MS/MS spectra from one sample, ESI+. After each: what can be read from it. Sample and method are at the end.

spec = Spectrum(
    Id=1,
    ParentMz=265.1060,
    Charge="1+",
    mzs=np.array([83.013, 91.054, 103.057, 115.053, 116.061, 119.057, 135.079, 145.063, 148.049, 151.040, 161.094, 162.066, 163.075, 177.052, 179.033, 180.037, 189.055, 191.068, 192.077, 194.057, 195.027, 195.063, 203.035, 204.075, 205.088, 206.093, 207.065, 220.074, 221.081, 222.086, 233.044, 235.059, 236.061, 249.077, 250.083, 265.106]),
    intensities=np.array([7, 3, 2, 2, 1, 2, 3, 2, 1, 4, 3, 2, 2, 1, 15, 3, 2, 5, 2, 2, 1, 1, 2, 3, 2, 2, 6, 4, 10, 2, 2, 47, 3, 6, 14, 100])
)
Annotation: Ion C14H17O5+, likely [M+H]+ of C14H16O5; structure open. (p = 0.98). Elutes at 186 s.
Candidates for C14H16O5 [M+H]+, with the chance of each: 4,7,8-trimethoxy-3,5-dimethylchromen-2-one, COc1cc(C)c2c(OC)c(C)c(=O)oc2c1OC (49%); 4,6,7-trimethoxy-3,5-dimethylcoumarin, COc1cc2oc(=O)c(C)c(OC)c2c(C)c1OC (4%); other (47%)
Assigned peaks: m/z 83.013 C4H3O2+; m/z 91.054 C7H7+; m/z 135.079 C9H11O+; m/z 145.063 C10H9O+; m/z 151.040 C8H7O3+; m/z 163.075 C10H11O2+; m/z 179.033 C9H7O4+; m/z 189.055 C11H9O3+; m/z 203.035 C11H7O4+; m/z 207.065 C11H11O4+; m/z 221.081 C12H13O4+; m/z 235.059 C12H11O5+; m/z 249.077 C13H13O5+; m/z 265.106 precursor

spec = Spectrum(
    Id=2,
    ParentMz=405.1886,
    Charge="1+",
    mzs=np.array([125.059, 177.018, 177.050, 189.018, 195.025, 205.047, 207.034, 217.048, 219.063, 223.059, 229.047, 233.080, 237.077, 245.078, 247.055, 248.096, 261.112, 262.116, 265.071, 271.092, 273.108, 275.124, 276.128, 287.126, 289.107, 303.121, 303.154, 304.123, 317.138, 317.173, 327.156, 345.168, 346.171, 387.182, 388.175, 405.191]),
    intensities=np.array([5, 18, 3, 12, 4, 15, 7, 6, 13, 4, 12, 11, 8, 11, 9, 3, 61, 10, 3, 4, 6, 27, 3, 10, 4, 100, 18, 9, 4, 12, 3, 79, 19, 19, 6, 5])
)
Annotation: Ion C22H29O7+, likely [M+H]+ of C22H28O7; structure open. Class: Benzopyrans. (p = 0.98). Elutes at 243 s.
Assigned peaks: m/z 125.059 C7H9O2+; m/z 177.018 C9H5O4+; m/z 205.047 C11H9O4+; m/z 217.048 C12H9O4+; m/z 219.063 C12H11O4+; m/z 223.059 C11H11O5+; m/z 229.047 C13H9O4+; m/z 233.080 C13H13O4+; m/z 237.077 C12H13O5+; m/z 245.078 C14H13O4+; m/z 261.112 C15H17O4+; m/z 287.126 C17H19O4+; m/z 303.121 C17H19O5+; m/z 317.173 C19H25O4+; m/z 345.168 C20H25O5+; m/z 387.182 C22H27O6+; m/z 405.191 precursor

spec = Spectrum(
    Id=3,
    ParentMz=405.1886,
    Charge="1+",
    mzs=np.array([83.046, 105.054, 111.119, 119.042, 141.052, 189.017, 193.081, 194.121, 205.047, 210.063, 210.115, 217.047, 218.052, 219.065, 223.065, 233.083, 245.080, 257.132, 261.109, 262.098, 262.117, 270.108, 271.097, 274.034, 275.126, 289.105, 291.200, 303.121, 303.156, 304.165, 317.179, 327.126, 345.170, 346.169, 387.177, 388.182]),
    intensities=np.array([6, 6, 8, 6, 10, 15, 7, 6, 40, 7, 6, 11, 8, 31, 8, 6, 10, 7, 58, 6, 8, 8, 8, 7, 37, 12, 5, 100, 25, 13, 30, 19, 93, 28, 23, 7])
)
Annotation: Ion C22H29O7+, likely [M+H]+ of C22H28O7; structure open. (p = 0.95). Elutes at 201 s.
Assigned peaks: m/z 105.054 C4H9O3+; m/z 111.119 C8H15+; m/z 219.065 C12H11O4+; m/z 233.083 C13H13O4+; m/z 245.080 C14H13O4+; m/z 257.132 C20H17+; m/z 271.097 C16H15O4+; m/z 275.126 C16H19O4+; m/z 289.105 C16H17O5+; m/z 303.121 C17H19O5+; m/z 303.156 C18H23O4+; m/z 327.126 C19H19O5+; m/z 345.170 C20H25O5+; m/z 387.177 C22H27O6+

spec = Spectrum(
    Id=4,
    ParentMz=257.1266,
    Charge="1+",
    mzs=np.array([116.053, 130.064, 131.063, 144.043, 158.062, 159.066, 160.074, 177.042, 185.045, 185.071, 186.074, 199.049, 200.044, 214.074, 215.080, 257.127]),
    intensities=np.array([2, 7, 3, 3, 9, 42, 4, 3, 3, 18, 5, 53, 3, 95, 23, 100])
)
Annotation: The ion is C15H17N2O2+. (p = 1.00). Elutes at 128 s.
Assigned peaks: m/z 130.064 C9H8N+; m/z 158.062 C10H8NO+; m/z 160.074 C10H10NO+; m/z 185.071 C11H9N2O+; m/z 199.049 C11H7N2O2+; m/z 257.127 precursor

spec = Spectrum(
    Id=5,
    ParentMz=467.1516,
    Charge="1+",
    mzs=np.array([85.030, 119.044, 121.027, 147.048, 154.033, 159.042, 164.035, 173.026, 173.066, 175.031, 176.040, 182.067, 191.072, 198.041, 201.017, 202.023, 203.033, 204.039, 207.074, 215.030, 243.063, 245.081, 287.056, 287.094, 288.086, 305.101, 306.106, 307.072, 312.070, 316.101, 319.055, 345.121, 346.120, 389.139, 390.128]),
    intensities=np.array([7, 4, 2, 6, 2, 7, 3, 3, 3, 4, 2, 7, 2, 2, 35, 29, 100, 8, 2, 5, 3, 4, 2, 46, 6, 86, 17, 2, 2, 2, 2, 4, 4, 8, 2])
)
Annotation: Ion C22H27O11+, likely [M+H]+ of C22H26O11; structure open. (p = 0.96). Elutes at 137 s.
Candidates for C22H26O11 [M+H]+, with the chance of each: CC(C)(OC1OC(CO)C(O)C(O)C1O)C(O)COc1c2ccoc2cc2oc(=O)ccc12 (27%); CC(C)(OC1OC(CO)C(O)C(O)C1O)C(O)COc1c2occc2cc2ccc(=O)oc12 (4%); other (69%)
Assigned peaks: m/z 85.030 C4H5O2+; m/z 203.033 C11H7O4+; m/z 245.081 C14H13O4+; m/z 287.094 C16H15O5+; m/z 305.101 C16H17O6+; m/z 345.121 C15H21O9+

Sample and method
Mass spectrometer: Maxis II HD Bruker q-TOF
Sample: material: 2-(2-acetyl-3-hydroxy-5-methoxyphenyl)acetic acid; run type: standard
Data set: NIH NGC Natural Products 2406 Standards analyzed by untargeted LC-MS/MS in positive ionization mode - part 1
